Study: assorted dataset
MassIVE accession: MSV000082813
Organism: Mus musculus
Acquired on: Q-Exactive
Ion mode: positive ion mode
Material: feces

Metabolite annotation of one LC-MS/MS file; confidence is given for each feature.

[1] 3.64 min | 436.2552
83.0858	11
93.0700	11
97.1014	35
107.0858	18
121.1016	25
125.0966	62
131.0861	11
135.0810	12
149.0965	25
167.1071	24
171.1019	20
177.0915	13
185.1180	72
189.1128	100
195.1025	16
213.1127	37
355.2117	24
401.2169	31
Ion C20H38NO9+, likely [M+NH4]+ of C20H34O9; structure open. Estimated probability 0.95.
Fragment ions: 401.2169: C20H33O8+ (H2O + NH3 lost) | 355.2117: C19H31O6+ (CH7NO3 lost) | 213.1127: C11H17O4+ | 195.1025: C11H15O3+ | 189.1128: C9H17O4+ | 185.1180: C10H17O3+ | 177.0915: C11H13O2+ | 171.1019: C9H15O3+ | 167.1071: C10H15O2+ | 149.0965: C10H13O+ | 135.0810: C9H11O+ | 131.0861: C10H11+ | 125.0966: C8H13O+ | 107.0858: C8H11+ | 97.1014: C7H13+ | 93.0700: C7H9+ | 83.0858: C6H11+

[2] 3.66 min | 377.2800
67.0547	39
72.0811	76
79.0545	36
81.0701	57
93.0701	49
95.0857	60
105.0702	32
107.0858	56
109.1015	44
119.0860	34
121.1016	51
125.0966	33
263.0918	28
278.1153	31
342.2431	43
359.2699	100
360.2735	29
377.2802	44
Tentative composition C22H37N2O3+. Estimated probability 0.70.
Chance of each structure for C22H36N2O3 [M+H]+: 0.14 CC(=NO)C1CCC2C3CCC4CC(=NO)CCC4(C)C3C(C)(O)CC12C | 0.86 other
Fragment ions: 377.2802: C22H37N2O3+ precursor | 359.2699: C22H35N2O2+ (H2O lost) | 342.2431: C22H32NO2+ (H2O + NH3 lost) | 125.0966: C8H13O+ | 119.0860: C9H11+ | 109.1015: C8H13+ | 107.0858: C8H11+ | 105.0702: C8H9+ | 95.0857: C7H11+ | 93.0701: C7H9+ | 81.0701: C6H9+ | 79.0545: C6H7+ | 72.0811: C4H10N+ | 67.0547: C5H7+

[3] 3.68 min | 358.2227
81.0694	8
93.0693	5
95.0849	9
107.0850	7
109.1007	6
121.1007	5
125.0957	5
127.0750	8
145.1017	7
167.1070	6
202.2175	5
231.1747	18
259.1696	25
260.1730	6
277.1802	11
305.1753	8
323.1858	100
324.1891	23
Ion C18H32NO6+, likely [M+NH4]+ of C18H28O6; structure open. Estimated probability 0.95.
Fragment ions: 323.1858: C18H27O5+ (H2O + NH3 lost) | 305.1753: C18H25O4+ (2 H2O + NH3 lost) | 277.1802: C17H25O3+ (CH7NO3 lost) | 259.1696: C17H23O2+ (CH9NO4 lost) | 231.1747: C16H23O+ | 202.2175: C12H28NO+ | 167.1070: C10H15O2+ | 145.1017: C11H13+ | 127.0750: C7H11O2+ | 125.0957: C8H13O+ | 109.1007: C8H13+ | 107.0850: C8H11+ | 95.0849: C7H11+ | 93.0693: C7H9+ | 81.0694: C6H9+

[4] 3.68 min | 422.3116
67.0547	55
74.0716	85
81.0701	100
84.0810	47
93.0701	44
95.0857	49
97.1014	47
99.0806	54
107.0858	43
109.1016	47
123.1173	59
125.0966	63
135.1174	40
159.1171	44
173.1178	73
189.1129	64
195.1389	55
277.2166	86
The ion is C21H44NO7+. Estimated probability 0.97.
Fragment ions: 277.2166: C18H29O2+ | 195.1389: C12H19O2+ | 189.1129: C9H17O4+ | 173.1178: C9H17O3+ | 159.1171: C12H15+ | 135.1174: C10H15+ | 125.0966: C8H13O+ | 123.1173: C9H15+ | 109.1016: C8H13+ | 107.0858: C8H11+ | 99.0806: C6H11O+ | 97.1014: C7H13+ | 95.0857: C7H11+ | 93.0701: C7H9+ | 81.0701: C6H9+ | 67.0547: C5H7+

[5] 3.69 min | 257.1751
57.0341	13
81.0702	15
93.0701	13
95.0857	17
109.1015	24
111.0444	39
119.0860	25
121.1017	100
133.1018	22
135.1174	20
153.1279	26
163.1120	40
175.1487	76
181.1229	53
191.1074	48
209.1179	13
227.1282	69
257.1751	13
The ion is C14H25O4+. Estimated probability 1.00.
Fragment ions: 257.1751: C14H25O4+ precursor | 227.1282: C12H19O4+ (C2H6 lost) | 209.1179: C12H17O3+ (C2H8O lost) | 191.1074: C12H15O2+ (C2H10O2 lost) | 181.1229: C11H17O2+ (C3H8O2 lost) | 175.1487: C13H19+ (CH6O4 lost) | 163.1120: C11H15O+ (C3H10O3 lost) | 153.1279: C10H17O+ | 135.1174: C10H15+ | 119.0860: C9H11+ | 111.0444: C6H7O2+ | 109.1015: C8H13+ | 95.0857: C7H11+ | 93.0701: C7H9+ | 81.0702: C6H9+ | 57.0341: C3H5O+

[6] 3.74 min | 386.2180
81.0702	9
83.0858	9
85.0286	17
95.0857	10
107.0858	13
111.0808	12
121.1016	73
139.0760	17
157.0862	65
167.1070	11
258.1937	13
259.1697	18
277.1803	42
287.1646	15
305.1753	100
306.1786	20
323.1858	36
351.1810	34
Ion C19H32NO7+, likely [M+NH4]+ of C19H28O7; structure open. Estimated probability 0.97.
Fragment ions: 351.1810: C19H27O6+ (H2O + NH3 lost) | 323.1858: C18H27O5+ (CH5NO2 lost) | 305.1753: C18H25O4+ (CH7NO3 lost) | 287.1646: C18H23O3+ (CH9NO4 lost) | 277.1803: C17H25O3+ | 259.1697: C17H23O2+ | 167.1070: C10H15O2+ | 157.0862: C8H13O3+ | 139.0760: C8H11O2+ | 111.0808: C7H11O+ | 107.0858: C8H11+ | 95.0857: C7H11+ | 85.0286: C4H5O2+ | 83.0858: C6H11+ | 81.0702: C6H9+

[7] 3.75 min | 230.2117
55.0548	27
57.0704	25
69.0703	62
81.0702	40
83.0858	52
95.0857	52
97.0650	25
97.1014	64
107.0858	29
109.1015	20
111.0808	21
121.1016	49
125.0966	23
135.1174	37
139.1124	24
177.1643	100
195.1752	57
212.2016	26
The ion is C13H28NO2+. Likely class: Fatty Acyls. Estimated probability 0.99.
Fragment ions: 212.2016: C13H26NO+ (H2O lost) | 195.1752: C13H23O+ (H2O + NH3 lost) | 177.1643: C13H21+ (2 H2O + NH3 lost) | 135.1174: C10H15+ (C3H13NO2 lost) | 125.0966: C8H13O+ | 111.0808: C7H11O+ | 109.1015: C8H13+ | 107.0858: C8H11+ | 97.1014: C7H13+ | 97.0650: C6H9O+ | 95.0857: C7H11+ | 83.0858: C6H11+ | 81.0702: C6H9+ | 69.0703: C5H9+ | 57.0704: C4H9+ | 55.0548: C4H7+

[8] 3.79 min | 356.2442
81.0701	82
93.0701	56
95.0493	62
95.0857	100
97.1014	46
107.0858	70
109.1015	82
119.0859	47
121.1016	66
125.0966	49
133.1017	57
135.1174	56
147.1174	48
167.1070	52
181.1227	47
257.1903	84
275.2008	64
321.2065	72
Tentative composition C19H34NO5+. Estimated probability 0.80.
Fragment ions: 321.2065: C19H29O4+ (H2O + NH3 lost) | 275.2008: C18H27O2+ (CH7NO3 lost) | 257.1903: C18H25O+ (CH9NO4 lost) | 181.1227: C11H17O2+ | 167.1070: C10H15O2+ | 147.1174: C11H15+ | 135.1174: C10H15+ | 125.0966: C8H13O+ | 119.0859: C9H11+ | 109.1015: C8H13+ | 107.0858: C8H11+ | 97.1014: C7H13+ | 95.0857: C7H11+ | 95.0493: C6H7O+ | 93.0701: C7H9+ | 81.0701: C6H9+

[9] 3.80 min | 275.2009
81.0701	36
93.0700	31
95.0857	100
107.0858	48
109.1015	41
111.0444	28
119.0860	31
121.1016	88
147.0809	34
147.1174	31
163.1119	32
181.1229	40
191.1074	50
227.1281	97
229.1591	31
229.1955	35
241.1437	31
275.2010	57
The ion is C18H27O2+. Estimated probability 1.00. May be an in-source fragment of 8.
Fragment ions: 275.2010: C18H27O2+ precursor | 229.1955: C17H25+ (CH2O2 lost) | 229.1591: C16H21O+ (C2H6O lost) | 191.1074: C12H15O2+ (C6H12 lost) | 181.1229: C11H17O2+ (C7H10 lost) | 163.1119: C11H15O+ | 147.1174: C11H15+ | 147.0809: C10H11O+ | 119.0860: C9H11+ | 111.0444: C6H7O2+ | 109.1015: C8H13+ | 107.0858: C8H11+ | 95.0857: C7H11+ | 93.0700: C7H9+ | 81.0701: C6H9+

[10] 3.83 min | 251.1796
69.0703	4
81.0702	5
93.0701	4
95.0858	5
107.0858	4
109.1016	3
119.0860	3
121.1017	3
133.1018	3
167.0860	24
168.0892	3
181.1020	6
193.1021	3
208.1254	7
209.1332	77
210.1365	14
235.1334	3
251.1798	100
The ion is C19H23+. Estimated probability 1.00.
Fragment ions: 251.1798: C19H23+ precursor | 209.1332: C16H17+ (C3H6 lost) | 181.1020: C14H13+ (C5H10 lost) | 167.0860: C13H11+ (C6H12 lost) | 107.0858: C8H11+ | 95.0858: C7H11+ | 93.0701: C7H9+ | 81.0702: C6H9+ | 69.0703: C5H9+

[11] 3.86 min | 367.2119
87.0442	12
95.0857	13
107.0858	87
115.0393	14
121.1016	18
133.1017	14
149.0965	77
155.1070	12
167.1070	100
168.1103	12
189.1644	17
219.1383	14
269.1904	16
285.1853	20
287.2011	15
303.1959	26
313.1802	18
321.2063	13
The ion is C20H31O6+. Estimated probability 1.00.
Fragment ions: 321.2063: C19H29O4+ (CH2O2 lost) | 313.1802: C20H25O3+ (3 H2O lost) | 303.1959: C19H27O3+ (CH2O2 + H2O lost) | 287.2011: C19H27O2+ (CH4O4 lost) | 285.1853: C19H25O2+ (CH6O4 lost) | 269.1904: C19H25O+ (CH6O5 lost) | 219.1383: C14H19O2+ | 189.1644: C14H21+ | 167.1070: C10H15O2+ | 155.1070: C9H15O2+ | 149.0965: C10H13O+ | 115.0393: C5H7O3+ | 107.0858: C8H11+ | 95.0857: C7H11+ | 87.0442: C4H7O2+

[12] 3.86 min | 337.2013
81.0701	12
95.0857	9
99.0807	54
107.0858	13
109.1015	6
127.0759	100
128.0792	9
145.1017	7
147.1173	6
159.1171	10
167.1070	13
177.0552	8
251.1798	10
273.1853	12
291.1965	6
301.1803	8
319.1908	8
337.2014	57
Tentative composition C19H29O5+. Estimated probability 0.82.
Fragment ions: 337.2014: C19H29O5+ precursor | 319.1908: C19H27O4+ (H2O lost) | 301.1803: C19H25O3+ (2 H2O lost) | 291.1965: C18H27O3+ (CH2O2 lost) | 273.1853: C18H25O2+ (CH2O2 + H2O lost) | 177.0552: C10H9O3+ | 167.1070: C10H15O2+ | 159.1171: C12H15+ | 147.1173: C11H15+ | 145.1017: C11H13+ | 127.0759: C7H11O2+ | 109.1015: C8H13+ | 107.0858: C8H11+ | 99.0807: C6H11O+ | 95.0857: C7H11+ | 81.0701: C6H9+

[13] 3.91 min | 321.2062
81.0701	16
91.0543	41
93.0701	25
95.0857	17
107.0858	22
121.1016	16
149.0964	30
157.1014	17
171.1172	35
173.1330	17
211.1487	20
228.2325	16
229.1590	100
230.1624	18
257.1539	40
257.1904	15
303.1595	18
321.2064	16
The ion is C19H29O4+. Estimated probability 1.00.
Fragment ions: 321.2064: C19H29O4+ precursor | 257.1904: C18H25O+ (CH2O2 + H2O lost) | 257.1539: C17H21O2+ (C2H8O2 lost) | 229.1590: C16H21O+ (C3H8O3 lost) | 211.1487: C16H19+ | 173.1330: C13H17+ | 171.1172: C13H15+ | 157.1014: C12H13+ | 149.0964: C10H13O+ | 107.0858: C8H11+ | 95.0857: C7H11+ | 93.0701: C7H9+ | 91.0543: C7H7+ | 81.0701: C6H9+

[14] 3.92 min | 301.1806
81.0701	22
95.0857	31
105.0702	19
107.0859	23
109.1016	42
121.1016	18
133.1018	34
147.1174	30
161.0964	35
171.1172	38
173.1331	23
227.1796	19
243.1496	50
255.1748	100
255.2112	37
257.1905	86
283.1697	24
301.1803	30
The ion is C19H25O3+. Estimated probability 1.00.
Fragment ions: 301.1803: C19H25O3+ precursor | 283.1697: C19H23O2+ (H2O lost) | 257.1905: C18H25O+ (CO2 lost) | 255.1748: C18H23O+ (CH2O2 lost) | 227.1796: C17H23+ (C2H2O3 lost) | 173.1331: C13H17+ | 171.1172: C13H15+ | 161.0964: C11H13O+ | 147.1174: C11H15+ | 109.1016: C8H13+ | 107.0859: C8H11+ | 105.0702: C8H9+ | 95.0857: C7H11+ | 81.0701: C6H9+

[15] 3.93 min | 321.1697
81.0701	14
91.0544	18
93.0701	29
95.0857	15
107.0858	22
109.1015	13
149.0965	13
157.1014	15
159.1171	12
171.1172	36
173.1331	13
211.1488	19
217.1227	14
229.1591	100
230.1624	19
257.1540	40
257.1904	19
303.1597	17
Ion C18H25O5+, likely [M+H]+ of C18H24O5; structure open. Estimated probability 0.94.
Fragment ions: 303.1597: C18H23O4+ (H2O lost) | 257.1540: C17H21O2+ (CH2O2 + H2O lost) | 229.1591: C16H21O+ (C2H4O4 lost) | 217.1227: C14H17O2+ | 211.1488: C16H19+ | 173.1331: C13H17+ | 171.1172: C13H15+ | 159.1171: C12H15+ | 157.1014: C12H13+ | 149.0965: C10H13O+ | 109.1015: C8H13+ | 107.0858: C8H11+ | 95.0857: C7H11+ | 93.0701: C7H9+ | 91.0544: C7H7+ | 81.0701: C6H9+

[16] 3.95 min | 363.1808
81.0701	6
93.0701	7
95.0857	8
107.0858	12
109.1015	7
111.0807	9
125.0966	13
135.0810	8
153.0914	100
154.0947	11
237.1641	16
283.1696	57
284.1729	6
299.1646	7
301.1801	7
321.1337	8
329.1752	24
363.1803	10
Ion C20H27O6+, likely [M+H]+ of C20H26O6; structure open. Estimated probability 0.78.
Fragment ions: 363.1803: C20H27O6+ precursor | 321.1337: C17H21O6+ (C3H6 lost) | 301.1801: C19H25O3+ (CH2O3 lost) | 299.1646: C19H23O3+ (CH2O2 + H2O lost) | 283.1696: C19H23O2+ (CH4O4 lost) | 237.1641: C18H21+ | 153.0914: C9H13O2+ | 135.0810: C9H11O+ | 125.0966: C8H13O+ | 111.0807: C7H11O+ | 109.1015: C8H13+ | 107.0858: C8H11+ | 95.0857: C7H11+ | 93.0701: C7H9+ | 81.0701: C6H9+

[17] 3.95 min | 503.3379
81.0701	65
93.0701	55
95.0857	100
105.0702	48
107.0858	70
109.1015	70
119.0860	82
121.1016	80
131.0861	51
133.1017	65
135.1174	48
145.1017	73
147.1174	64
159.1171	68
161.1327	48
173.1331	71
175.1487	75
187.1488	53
The ion is C30H47O6+. Estimated probability 1.00.
Fragment ions: 187.1488: C14H19+ | 175.1487: C13H19+ | 173.1331: C13H17+ | 161.1327: C12H17+ | 159.1171: C12H15+ | 147.1174: C11H15+ | 145.1017: C11H13+ | 135.1174: C10H15+ | 131.0861: C10H11+ | 119.0860: C9H11+ | 109.1015: C8H13+ | 107.0858: C8H11+ | 105.0702: C8H9+ | 95.0857: C7H11+ | 93.0701: C7H9+ | 81.0701: C6H9+

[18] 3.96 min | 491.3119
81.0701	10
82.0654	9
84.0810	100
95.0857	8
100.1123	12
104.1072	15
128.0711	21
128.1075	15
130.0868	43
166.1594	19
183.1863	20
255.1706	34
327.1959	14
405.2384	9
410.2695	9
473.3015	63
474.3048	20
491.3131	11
Tentative composition C27H43N2O6+. Estimated probability 0.77.
Fragment ions: 491.3131: C27H43N2O6+ precursor | 473.3015: C27H41N2O5+ (H2O lost) | 410.2695: C26H36NO3+ (CH7NO3 lost) | 405.2384: C22H33N2O5+ (C5H10O lost) | 327.1959: C21H27O3+ | 255.1706: C13H23N2O3+ | 183.1863: C11H23N2+ | 166.1594: C11H20N+ | 130.0868: C6H12NO2+ | 128.1075: C7H14NO+ | 128.0711: C6H10NO2+ | 104.1072: C5H14NO+ | 100.1123: C6H14N+ | 95.0857: C7H11+ | 84.0810: C5H10N+ | 82.0654: C5H8N+ | 81.0701: C6H9+

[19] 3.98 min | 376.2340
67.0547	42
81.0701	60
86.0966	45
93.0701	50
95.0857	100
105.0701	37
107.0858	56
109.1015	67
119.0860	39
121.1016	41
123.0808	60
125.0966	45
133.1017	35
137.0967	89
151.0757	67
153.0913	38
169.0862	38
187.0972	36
The ion is C18H34NO7+. Estimated probability 1.00.
Fragment ions: 187.0972: C9H15O4+ | 169.0862: C9H13O3+ | 153.0913: C9H13O2+ | 151.0757: C9H11O2+ | 137.0967: C9H13O+ | 125.0966: C8H13O+ | 123.0808: C8H11O+ | 119.0860: C9H11+ | 109.1015: C8H13+ | 107.0858: C8H11+ | 105.0701: C8H9+ | 95.0857: C7H11+ | 93.0701: C7H9+ | 81.0701: C6H9+ | 67.0547: C5H7+

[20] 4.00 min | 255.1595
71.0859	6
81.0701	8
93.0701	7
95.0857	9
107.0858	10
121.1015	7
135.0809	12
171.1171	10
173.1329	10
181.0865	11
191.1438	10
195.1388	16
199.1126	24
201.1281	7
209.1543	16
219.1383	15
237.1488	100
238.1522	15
The ion is C14H23O4+. Estimated probability 1.00.
Fragment ions: 237.1488: C14H21O3+ (H2O lost) | 219.1383: C14H19O2+ (2 H2O lost) | 209.1543: C13H21O2+ (CH2O2 lost) | 201.1281: C14H17O+ (3 H2O lost) | 195.1388: C12H19O2+ (C2H4O2 lost) | 191.1438: C13H19O+ (CH2O2 + H2O lost) | 181.0865: C10H13O3+ (C4H10O lost) | 173.1329: C13H17+ (CH6O4 lost) | 171.1171: C13H15+ (CH8O4 lost) | 135.0809: C9H11O+ | 107.0858: C8H11+ | 95.0857: C7H11+ | 93.0701: C7H9+ | 81.0701: C6H9+ | 71.0859: C5H11+

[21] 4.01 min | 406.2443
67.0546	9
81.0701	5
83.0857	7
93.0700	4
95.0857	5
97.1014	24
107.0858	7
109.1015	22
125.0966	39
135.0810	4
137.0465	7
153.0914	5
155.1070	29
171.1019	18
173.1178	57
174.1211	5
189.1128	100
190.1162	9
Ion C19H36NO8+, likely [M+NH4]+ of C19H32O8; structure open. Estimated probability 0.97.
Chance of each structure for C19H32O8 [M+NH4]+: 0.20 9-(8-carboxyoctanoyloxymethoxy)-9-oxononanoic acid, O=C(O)CCCCCCCC(=O)OCOC(=O)CCCCCCCC(=O)O | 0.03 O=C(O)CCCCCCCC(=O)OC(CCCCCCCC(=O)O)C(=O)O (in silico) | 0.77 other
Fragment ions: 189.1128: C9H17O4+ | 173.1178: C9H17O3+ | 171.1019: C9H15O3+ | 155.1070: C9H15O2+ | 153.0914: C9H13O2+ | 135.0810: C9H11O+ | 125.0966: C8H13O+ | 109.1015: C8H13+ | 107.0858: C8H11+ | 97.1014: C7H13+ | 95.0857: C7H11+ | 93.0700: C7H9+ | 83.0857: C6H11+ | 81.0701: C6H9+ | 67.0546: C5H7+

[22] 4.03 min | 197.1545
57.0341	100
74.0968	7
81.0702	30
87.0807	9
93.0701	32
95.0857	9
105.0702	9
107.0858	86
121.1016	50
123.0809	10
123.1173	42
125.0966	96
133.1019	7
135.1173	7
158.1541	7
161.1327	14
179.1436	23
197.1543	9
The ion is C12H21O2+. Estimated probability 0.99.
Fragment ions: 197.1543: C12H21O2+ precursor | 179.1436: C12H19O+ (H2O lost) | 161.1327: C12H17+ (2 H2O lost) | 135.1173: C10H15+ (C2H6O2 lost) | 125.0966: C8H13O+ (C4H8O lost) | 123.1173: C9H15+ (C3H6O2 lost) | 123.0809: C8H11O+ (C4H10O lost) | 107.0858: C8H11+ (C4H10O2 lost) | 105.0702: C8H9+ (C4H12O2 lost) | 95.0857: C7H11+ | 93.0701: C7H9+ | 87.0807: C5H11O+ | 81.0702: C6H9+ | 57.0341: C3H5O+

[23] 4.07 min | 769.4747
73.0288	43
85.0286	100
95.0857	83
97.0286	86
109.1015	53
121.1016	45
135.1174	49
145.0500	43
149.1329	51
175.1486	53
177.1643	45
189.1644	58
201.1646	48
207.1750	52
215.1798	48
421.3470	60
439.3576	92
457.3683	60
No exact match. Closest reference: Cauloside C, CC1(C)CCC2(C(=O)O)CCC3(C)C(=CCC4C5(C)CCC(OC6OCC(O)C(O)C6OC6OC(CO)C(O)C(O)C6O)C(C)(CO)C5CCC43C)C2C1 ([M+H]+ 767.4576), shifted by +2.0157 (+H2). That gives C41H68O13 ([M+H]+). Treat the relationship as a lead only.
Fragment ions: 457.3683: C30H49O3+ | 439.3576: C30H47O2+ | 215.1798: C16H23+ | 207.1750: C14H23O+ | 201.1646: C15H21+ | 189.1644: C14H21+ | 177.1643: C13H21+ | 175.1486: C13H19+ | 149.1329: C11H17+ | 145.0500: C6H9O4+ | 135.1174: C10H15+ | 109.1015: C8H13+ | 97.0286: C5H5O2+ | 95.0857: C7H11+ | 85.0286: C4H5O2+ | 73.0288: C3H5O2+

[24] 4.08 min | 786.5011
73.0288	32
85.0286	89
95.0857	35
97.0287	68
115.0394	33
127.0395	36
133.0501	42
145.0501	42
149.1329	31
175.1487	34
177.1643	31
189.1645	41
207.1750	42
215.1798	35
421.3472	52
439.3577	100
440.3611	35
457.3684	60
Ion C41H72NO13+, likely [M+NH4]+ of C41H68O13; structure open. Likely class: Prenol lipids. Estimated probability 0.98.
Fragment ions: 457.3684: C30H49O3+ | 439.3577: C30H47O2+ | 421.3472: C30H45O+ | 215.1798: C16H23+ | 207.1750: C14H23O+ | 189.1645: C14H21+ | 177.1643: C13H21+ | 175.1487: C13H19+ | 149.1329: C11H17+ | 145.0501: C6H9O4+ | 133.0501: C5H9O4+ | 127.0395: C6H7O3+ | 115.0394: C5H7O3+ | 97.0287: C5H5O2+ | 95.0857: C7H11+ | 85.0286: C4H5O2+ | 73.0288: C3H5O2+

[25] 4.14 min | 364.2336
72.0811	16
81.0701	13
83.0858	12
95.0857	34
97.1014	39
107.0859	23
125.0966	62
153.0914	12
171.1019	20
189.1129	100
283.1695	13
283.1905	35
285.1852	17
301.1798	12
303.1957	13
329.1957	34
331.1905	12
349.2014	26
Ion C17H34NO7+, likely [M+NH4]+ of C17H30O7; structure open. Estimated probability 0.95.
Fragment ions: 329.1957: C17H29O6+ (H2O + NH3 lost) | 283.1905: C16H27O4+ (CH7NO3 lost) | 189.1129: C9H17O4+ | 171.1019: C9H15O3+ | 153.0914: C9H13O2+ | 125.0966: C8H13O+ | 107.0859: C8H11+ | 97.1014: C7H13+ | 95.0857: C7H11+ | 83.0858: C6H11+ | 81.0701: C6H9+

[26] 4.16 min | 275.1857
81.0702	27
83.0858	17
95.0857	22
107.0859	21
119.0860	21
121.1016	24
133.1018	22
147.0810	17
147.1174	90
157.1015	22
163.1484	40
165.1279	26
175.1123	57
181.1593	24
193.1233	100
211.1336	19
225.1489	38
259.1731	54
Ion C14H27O5+, likely [M+H]+ of C14H26O5; structure open. Estimated probability 0.94.
Chance of each structure for C14H26O5 [M+H]+: 0.17 dimethyl 3-hydroxydodecanedioate, COC(=O)CCCCCCCCC(O)CC(=O)OC | 0.83 other
Fragment ions: 225.1489: C13H21O3+ (CH6O2 lost) | 211.1336: C12H19O3+ (C2H8O2 lost) | 193.1233: C12H17O2+ (C2H10O3 lost) | 181.1593: C12H21O+ (C2H6O4 lost) | 175.1123: C12H15O+ | 165.1279: C11H17O+ | 163.1484: C12H19+ | 157.1015: C12H13+ | 147.1174: C11H15+ | 147.0810: C10H11O+ | 119.0860: C9H11+ | 107.0859: C8H11+ | 95.0857: C7H11+ | 83.0858: C6H11+ | 81.0702: C6H9+

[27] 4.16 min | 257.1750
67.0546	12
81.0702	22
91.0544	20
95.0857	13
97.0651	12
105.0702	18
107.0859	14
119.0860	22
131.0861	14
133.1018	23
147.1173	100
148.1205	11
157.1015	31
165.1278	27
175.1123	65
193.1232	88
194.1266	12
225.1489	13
Ion C14H25O4+, likely [M+H]+ of C14H24O4; structure open. Estimated probability 0.93.
Chance of each structure for C14H24O4 [M+H]+: 0.17 dimethyl (E)-dodec-2-enedioate, COC(=O)C=CCCCCCCCCC(=O)OC | 0.05 dimethyl (E)-5,6-dimethyldec-5-enedioate, COC(=O)CCCC(C)=C(C)CCCC(=O)OC | 0.03 dimethyl 6-methylideneundecanedioate, C=C(CCCCC(=O)OC)CCCCC(=O)OC | 0.75 other
Fragment ions: 225.1489: C13H21O3+ (CH4O lost) | 193.1232: C12H17O2+ (C2H8O2 lost) | 175.1123: C12H15O+ (C2H10O3 lost) | 165.1278: C11H17O+ (C3H8O3 lost) | 157.1015: C12H13+ | 147.1173: C11H15+ | 131.0861: C10H11+ | 119.0860: C9H11+ | 107.0859: C8H11+ | 105.0702: C8H9+ | 97.0651: C6H9O+ | 95.0857: C7H11+ | 91.0544: C7H7+ | 81.0702: C6H9+ | 67.0546: C5H7+

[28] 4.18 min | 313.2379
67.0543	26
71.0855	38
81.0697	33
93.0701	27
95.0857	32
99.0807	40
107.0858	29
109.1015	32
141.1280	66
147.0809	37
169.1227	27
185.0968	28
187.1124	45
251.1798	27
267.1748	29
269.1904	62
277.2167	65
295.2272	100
The ion is C18H33O4+. Estimated probability 1.00.
Fragment ions: 295.2272: C18H31O3+ (H2O lost) | 277.2167: C18H29O2+ (2 H2O lost) | 169.1227: C10H17O2+ | 147.0809: C10H11O+ | 141.1280: C9H17O+ | 109.1015: C8H13+ | 107.0858: C8H11+ | 99.0807: C6H11O+ | 95.0857: C7H11+ | 93.0701: C7H9+ | 81.0697: C6H9+ | 71.0855: C5H11+ | 67.0543: C5H7+

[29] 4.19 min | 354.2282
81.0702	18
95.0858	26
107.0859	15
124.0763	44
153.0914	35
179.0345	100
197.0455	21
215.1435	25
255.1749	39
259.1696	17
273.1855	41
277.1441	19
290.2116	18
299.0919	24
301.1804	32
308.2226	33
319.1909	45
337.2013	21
The ion is C19H32NO5+. Estimated probability 1.00.
Fragment ions: 337.2013: C19H29O5+ (NH3 lost) | 319.1909: C19H27O4+ (H2O + NH3 lost) | 308.2226: C18H30NO3+ (CH2O2 lost) | 301.1804: C19H25O3+ (2 H2O + NH3 lost) | 290.2116: C18H28NO2+ (CH2O2 + H2O lost) | 277.1441: C16H21O4+ (C3H11NO lost) | 273.1855: C18H25O2+ (CH7NO3 lost) | 259.1696: C17H23O2+ (C2H9NO3 lost) | 255.1749: C18H23O+ (CH9NO4 lost) | 197.0455: C9H9O5+ | 179.0345: C9H7O4+ | 153.0914: C9H13O2+ | 107.0859: C8H11+ | 95.0858: C7H11+ | 81.0702: C6H9+
